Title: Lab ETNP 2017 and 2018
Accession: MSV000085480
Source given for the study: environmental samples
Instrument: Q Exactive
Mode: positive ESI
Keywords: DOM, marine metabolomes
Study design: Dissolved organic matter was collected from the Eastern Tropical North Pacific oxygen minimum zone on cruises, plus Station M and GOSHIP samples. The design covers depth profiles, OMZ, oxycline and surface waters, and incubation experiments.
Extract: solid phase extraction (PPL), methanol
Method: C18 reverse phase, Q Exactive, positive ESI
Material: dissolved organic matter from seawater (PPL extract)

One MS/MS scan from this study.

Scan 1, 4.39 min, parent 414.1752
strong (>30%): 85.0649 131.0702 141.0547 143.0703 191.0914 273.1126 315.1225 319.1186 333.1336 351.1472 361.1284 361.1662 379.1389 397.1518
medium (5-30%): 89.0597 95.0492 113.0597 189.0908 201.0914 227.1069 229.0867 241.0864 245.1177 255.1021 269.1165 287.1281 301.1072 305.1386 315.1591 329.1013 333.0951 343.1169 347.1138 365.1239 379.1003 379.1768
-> C19H28NO9+; most likely C19H24O9 as [M+NH4]+. No structure assigned. Estimated probability 0.98.
Assigned peaks: 85.0649 C5H9O+; 89.0597 C4H9O2+; 95.0492 C6H7O+; 113.0597 C6H9O2+; 131.0702 C6H11O3+; 141.0547 C7H9O3+; 143.0703 C7H11O3+; 189.0908 C12H13O2+; 191.0914 C8H15O5+; 201.0914 C13H13O2+; 227.1069 C15H15O2+; 245.1177 C15H17O3+; 255.1021 C16H15O3+; 269.1165 C17H17O3+; 273.1126 C16H17O4+; 287.1281 C17H19O4+; 301.1072 C17H17O5+; 305.1386 C17H21O5+; 315.1225 C18H19O5+ loss of CH9NO4; 319.1186 C17H19O6+ loss of C2H9NO3; 329.1013 C18H17O6+ loss of CH11NO3; 333.1336 C18H21O6+ loss of CH7NO3; 343.1169 C19H19O6+ loss of H9NO3; 361.1284 C19H21O7+ loss of 2 H2O + NH3; 365.1239 C18H21O8+ loss of CH7NO; 379.1389 C19H23O8+ loss of H2O + NH3
